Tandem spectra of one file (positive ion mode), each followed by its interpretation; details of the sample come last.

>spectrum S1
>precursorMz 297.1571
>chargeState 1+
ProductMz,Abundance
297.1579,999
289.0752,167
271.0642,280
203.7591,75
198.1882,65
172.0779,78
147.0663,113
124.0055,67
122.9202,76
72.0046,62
No confident match or formula. Observed at 4.4 min.

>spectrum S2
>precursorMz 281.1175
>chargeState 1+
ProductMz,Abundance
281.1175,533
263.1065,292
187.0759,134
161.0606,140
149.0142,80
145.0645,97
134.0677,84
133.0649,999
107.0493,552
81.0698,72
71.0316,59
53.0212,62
The ion is C18H17O3+. Observed at 4.3 min.

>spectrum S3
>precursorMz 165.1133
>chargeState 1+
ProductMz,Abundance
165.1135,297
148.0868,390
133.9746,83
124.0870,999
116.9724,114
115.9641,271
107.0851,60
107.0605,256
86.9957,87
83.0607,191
Ion formula probably C8H13N4+. Observed at 9.2 min.

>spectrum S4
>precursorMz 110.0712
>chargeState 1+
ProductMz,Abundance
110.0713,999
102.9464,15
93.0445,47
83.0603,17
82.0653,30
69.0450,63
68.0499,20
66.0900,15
The ion is C5H8N3+. Observed at 11.7 min.

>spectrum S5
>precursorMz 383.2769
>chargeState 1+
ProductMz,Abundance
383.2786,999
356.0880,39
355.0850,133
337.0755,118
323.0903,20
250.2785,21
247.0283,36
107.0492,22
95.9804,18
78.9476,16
No annotation. Observed at 4.2 min.

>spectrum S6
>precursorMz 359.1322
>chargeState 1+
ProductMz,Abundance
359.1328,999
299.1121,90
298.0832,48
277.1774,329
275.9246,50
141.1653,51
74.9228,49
No confident match or formula. Observed at 4.8 min.

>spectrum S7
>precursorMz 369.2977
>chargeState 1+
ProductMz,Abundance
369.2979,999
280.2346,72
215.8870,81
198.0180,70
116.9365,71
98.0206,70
Not annotated. Observed at 4.5 min.

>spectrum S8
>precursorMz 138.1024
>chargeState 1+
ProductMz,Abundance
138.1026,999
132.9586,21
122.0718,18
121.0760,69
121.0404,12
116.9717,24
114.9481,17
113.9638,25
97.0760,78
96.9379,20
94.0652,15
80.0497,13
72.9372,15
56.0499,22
Peaks explained: 122.0718 C6H8N3+, 121.0760 C7H9N2+, 97.0760 C5H9N2+, 94.0652 C6H8N+, 80.0497 C5H6N+, 56.0499 C3H6N+. The ion is C7H12N3+. Observed at 11.8 min.

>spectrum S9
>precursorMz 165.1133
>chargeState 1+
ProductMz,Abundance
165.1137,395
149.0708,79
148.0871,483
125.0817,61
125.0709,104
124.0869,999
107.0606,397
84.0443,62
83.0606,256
Peaks explained: 148.0871 C8H10N3+, 124.0869 C6H10N3+, 107.0606 C6H7N2+. The ion is C8H13N4+. Observed at 11.7 min.

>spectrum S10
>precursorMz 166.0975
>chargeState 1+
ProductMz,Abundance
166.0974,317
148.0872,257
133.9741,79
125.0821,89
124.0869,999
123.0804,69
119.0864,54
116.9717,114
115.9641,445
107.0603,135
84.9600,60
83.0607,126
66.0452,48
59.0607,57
Likely formula C8H11N3O ([M+H]+, ion C8H12N3O+). Observed at 8.7 min.

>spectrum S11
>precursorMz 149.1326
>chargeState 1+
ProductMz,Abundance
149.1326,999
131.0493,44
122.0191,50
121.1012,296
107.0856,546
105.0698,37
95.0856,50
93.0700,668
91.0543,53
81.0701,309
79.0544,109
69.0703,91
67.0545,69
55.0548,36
The ion is C11H17+. Observed at 4.4 min.

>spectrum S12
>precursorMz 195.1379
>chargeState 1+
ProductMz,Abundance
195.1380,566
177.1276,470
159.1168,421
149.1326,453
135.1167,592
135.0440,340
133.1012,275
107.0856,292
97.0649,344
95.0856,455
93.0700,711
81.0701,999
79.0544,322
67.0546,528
The ion is C12H19O2+. Observed at 4.5 min.

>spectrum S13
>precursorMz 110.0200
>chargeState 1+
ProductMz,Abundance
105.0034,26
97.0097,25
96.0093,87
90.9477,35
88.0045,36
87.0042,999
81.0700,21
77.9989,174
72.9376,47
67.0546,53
Unknown. Observed at 5.0 min.

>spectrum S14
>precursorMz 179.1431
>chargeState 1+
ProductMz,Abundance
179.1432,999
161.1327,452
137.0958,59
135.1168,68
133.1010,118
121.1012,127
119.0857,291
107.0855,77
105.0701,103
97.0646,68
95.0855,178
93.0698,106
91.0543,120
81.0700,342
Assigned ions: 161.1327 C12H17+, 81.0700 C6H9+. The ion is C12H19O+. Observed at 4.4 min.

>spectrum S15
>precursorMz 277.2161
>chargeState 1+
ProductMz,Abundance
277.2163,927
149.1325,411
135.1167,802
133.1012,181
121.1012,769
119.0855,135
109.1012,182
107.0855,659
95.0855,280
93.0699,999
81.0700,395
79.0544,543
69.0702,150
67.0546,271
The ion is C18H29O2+. Observed at 6.0 min.

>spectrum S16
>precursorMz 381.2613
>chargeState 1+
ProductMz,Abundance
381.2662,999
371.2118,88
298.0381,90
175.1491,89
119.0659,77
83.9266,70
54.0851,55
Not annotated. Observed at 4.4 min.

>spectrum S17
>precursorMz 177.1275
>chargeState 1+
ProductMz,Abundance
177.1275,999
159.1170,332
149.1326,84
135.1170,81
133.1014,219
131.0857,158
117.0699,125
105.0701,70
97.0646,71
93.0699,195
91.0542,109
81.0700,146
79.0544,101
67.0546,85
The ion is C12H17O+. Possibly an in-source product of S12. Observed at 4.5 min.

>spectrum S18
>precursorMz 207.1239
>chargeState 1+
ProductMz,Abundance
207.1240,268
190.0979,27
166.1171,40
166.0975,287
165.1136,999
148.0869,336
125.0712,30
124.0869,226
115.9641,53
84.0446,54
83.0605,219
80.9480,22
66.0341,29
The ion is C10H15N4O+. Observed at 11.8 min.

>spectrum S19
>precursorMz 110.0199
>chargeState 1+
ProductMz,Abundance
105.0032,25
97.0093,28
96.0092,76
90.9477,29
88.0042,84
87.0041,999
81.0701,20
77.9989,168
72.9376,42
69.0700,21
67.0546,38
Unassigned. Observed at 6.5 min.

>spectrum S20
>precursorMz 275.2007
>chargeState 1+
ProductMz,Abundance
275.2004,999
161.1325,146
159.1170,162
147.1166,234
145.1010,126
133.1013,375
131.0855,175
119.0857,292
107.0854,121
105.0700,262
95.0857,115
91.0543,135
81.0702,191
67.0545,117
The ion is C18H27O2+. Likely class: Fatty Acyls. Observed at 4.4 min.

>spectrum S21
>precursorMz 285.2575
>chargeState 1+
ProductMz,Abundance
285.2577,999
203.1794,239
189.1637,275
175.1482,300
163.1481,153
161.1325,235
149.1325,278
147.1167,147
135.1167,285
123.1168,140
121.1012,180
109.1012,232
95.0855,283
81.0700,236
The ion is C21H33+. Observed at 5.7 min.
Chance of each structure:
  pregnanediol, CC(O)C1CCC2C3CCC4CC(O)CCC4(C)C3CCC12C as [M+H-2H2O]+, p=0.41
  5alpha-pregnene-3beta-ol, C=CC1CCC2C3CCC4CC(O)CCC4(C)C3CCC12C as [M+H-H2O]+, p=0.04
  none of these, p=0.55

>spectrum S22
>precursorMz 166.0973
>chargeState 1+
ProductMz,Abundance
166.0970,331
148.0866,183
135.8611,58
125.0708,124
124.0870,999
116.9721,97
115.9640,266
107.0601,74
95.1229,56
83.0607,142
Peaks explained: 148.0866 C8H10N3+, 124.0870 C6H10N3+. Likely formula C8H11N3O ([M+H]+, ion C8H12N3O+). Observed at 9.2 min.

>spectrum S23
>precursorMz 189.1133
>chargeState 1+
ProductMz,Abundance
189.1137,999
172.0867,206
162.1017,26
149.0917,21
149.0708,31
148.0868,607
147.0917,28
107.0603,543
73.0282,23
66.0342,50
The ion is C10H13N4+. Observed at 11.8 min.

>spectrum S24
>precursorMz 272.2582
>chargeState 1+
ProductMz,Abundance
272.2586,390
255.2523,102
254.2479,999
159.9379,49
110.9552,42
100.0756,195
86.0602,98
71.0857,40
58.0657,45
Likely formula C16H33NO2 ([M+H]+, ion C16H34NO2+). Observed at 5.2 min.
Chance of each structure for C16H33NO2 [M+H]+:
  CCCCCCCCCCCCN1CCOC(O)C1 (in silico), p=0.11
  none of these, p=0.89

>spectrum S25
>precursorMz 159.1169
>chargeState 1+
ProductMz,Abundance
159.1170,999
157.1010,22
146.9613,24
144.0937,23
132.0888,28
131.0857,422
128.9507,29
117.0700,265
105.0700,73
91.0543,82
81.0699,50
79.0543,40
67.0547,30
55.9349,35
The ion is C12H15+. Observed at 4.5 min.

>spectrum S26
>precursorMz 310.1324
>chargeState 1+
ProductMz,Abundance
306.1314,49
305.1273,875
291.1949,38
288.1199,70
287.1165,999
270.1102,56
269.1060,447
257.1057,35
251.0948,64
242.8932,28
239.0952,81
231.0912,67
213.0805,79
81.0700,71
Unknown. Observed at 4.5 min.

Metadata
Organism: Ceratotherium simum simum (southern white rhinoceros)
Instrument: Q Exactive
Material: feces
Extract: methanol-water (1:1)
Sex: female
Latitude and longitude as deposited: 32.88 N, 117.23 W
Method: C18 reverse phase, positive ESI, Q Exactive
Health: healthy
Setting: zoo
Dataset: SD Zoo - Rhino fecal samples 2019
Keywords: Rhino, fecal
Accession: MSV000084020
